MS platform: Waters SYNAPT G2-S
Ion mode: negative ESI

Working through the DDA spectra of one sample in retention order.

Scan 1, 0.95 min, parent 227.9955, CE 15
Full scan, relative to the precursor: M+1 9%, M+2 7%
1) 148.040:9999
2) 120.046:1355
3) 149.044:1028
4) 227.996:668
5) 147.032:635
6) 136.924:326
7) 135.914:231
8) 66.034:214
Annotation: C8H6NO5S-; most likely C8H7NO5S as [M-H]-. No structure assigned.
Fragment ions: 120.046 = C7H6NO- | 148.040 = C8H6NO2- | 227.996 = C8H6NO5S- (precursor)
Structure candidates for C8H7NO5S [M-H]-, most likely first: (2-oxo-1,3-dihydroindol-5-yl) hydrogen sulfate, O=C1Cc2cc(OS(=O)(=O)O)ccc2N1 22% | (5-hydroxy-1H-indol-6-yl) hydrogen sulfate, O=S(=O)(O)Oc1cc2[nH]ccc2cc1O 7% | O=C1Cc2ccc(OS(=O)(=O)O)cc2N1 (in silico) 4% | other 67%

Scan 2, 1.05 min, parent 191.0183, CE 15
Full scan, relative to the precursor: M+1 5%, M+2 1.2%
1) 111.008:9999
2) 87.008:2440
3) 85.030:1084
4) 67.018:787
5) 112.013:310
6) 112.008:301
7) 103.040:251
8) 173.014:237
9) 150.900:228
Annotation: Composition C6H7O7-; not identified further. Likely class: Carboxylic acids and derivatives.
Fragment ions: 67.018 = C4H3O- | 85.030 = C4H5O2- | 87.008 = C3H3O3- | 111.008 = C5H3O3-

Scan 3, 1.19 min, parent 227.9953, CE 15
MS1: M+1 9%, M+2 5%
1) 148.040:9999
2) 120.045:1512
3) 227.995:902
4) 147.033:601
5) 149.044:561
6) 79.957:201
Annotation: C8H6NO5S-; most likely C8H7NO5S as [M-H]-. No structure assigned.
Fragment ions: 120.045 = C7H6NO- | 148.040 = C8H6NO2-
Structure candidates for C8H7NO5S [M-H]-, most likely first: (2-oxo-1,3-dihydroindol-5-yl) hydrogen sulfate, O=C1Cc2cc(OS(=O)(=O)O)ccc2N1 22% | (5-hydroxy-1H-indol-6-yl) hydrogen sulfate, O=S(=O)(O)Oc1cc2[nH]ccc2cc1O 7% | O=C1Cc2ccc(OS(=O)(=O)O)cc2N1 (in silico) 4% | other 67%

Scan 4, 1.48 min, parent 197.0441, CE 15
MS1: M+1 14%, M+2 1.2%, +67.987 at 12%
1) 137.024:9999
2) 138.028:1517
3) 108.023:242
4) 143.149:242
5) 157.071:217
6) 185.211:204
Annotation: Composition C9H9O5-; not identified further.
Fragment ions: 137.024 = C7H5O3-

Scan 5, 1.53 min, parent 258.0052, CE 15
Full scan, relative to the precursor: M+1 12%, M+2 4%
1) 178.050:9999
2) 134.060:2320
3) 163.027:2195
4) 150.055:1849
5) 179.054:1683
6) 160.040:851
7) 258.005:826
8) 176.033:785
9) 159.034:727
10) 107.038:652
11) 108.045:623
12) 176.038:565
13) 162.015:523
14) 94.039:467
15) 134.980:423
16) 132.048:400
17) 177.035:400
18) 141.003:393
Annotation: C9H8NO6S-; most likely C9H9NO6S as [M-H]-. No structure assigned.
Fragment ions: 108.045 = C6H6NO- | 160.040 = C9H6NO2- | 178.050 = C9H8NO3- | 258.005 = C9H8NO6S- (precursor)

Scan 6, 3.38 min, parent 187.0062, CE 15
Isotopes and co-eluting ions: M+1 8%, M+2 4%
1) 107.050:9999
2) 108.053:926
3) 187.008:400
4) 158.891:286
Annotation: C7H7O4S-; most likely C7H8O4S as [M-H]-. No structure assigned.
Fragment ions: 107.050 = C7H7O- | 187.008 = C7H7O4S- (precursor)
Structure candidates for C7H8O4S [M-H]-, most likely first: (3-methylphenyl) hydrogen sulfate, Cc1cccc(OS(=O)(=O)O)c1 12% | o-cresol sulfate, Cc1ccccc1OS(=O)(=O)O 8% | p-Cresol sulfate, Cc1ccc(OS(=O)(=O)O)cc1 7% | other 73%

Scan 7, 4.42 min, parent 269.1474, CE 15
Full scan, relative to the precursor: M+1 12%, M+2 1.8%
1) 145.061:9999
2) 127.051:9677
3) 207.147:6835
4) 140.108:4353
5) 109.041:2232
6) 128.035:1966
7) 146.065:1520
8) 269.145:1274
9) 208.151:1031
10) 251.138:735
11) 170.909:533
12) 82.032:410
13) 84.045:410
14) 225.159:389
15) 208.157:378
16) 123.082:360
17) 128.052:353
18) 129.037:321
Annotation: C13H21N2O4-; most likely C13H22N2O4 as [M-H]-. No structure assigned. Likely class: Carboxylic acids and derivatives.
Fragment ions: 84.045 = C4H6NO- | 109.041 = C5H5N2O- | 127.051 = C5H7N2O2- | 128.035 = C5H6NO3- | 140.108 = C8H14NO- | 145.061 = C5H9N2O3-

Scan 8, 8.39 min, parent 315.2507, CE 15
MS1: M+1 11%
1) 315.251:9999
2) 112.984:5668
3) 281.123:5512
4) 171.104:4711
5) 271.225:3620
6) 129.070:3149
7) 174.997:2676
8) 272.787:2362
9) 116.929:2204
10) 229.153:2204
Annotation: Not annotated.

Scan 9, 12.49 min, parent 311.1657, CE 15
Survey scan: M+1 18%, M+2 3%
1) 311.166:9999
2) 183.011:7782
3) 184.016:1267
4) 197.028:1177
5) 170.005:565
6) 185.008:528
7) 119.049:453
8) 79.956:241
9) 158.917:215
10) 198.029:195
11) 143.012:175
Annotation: Tentative: C11-LAS (C17H28O3S, [M-H]-), CCCCCCC(CCCC)c1ccc(S(=O)(=O)O)cc1, or a close isomer. The spectrum does not place double bonds or branches.
Fragment ions: 119.049 = C8H7O- | 183.011 = C8H7O3S- | 197.028 = C9H9O3S- | 311.166 = C17H27O3S- (precursor)
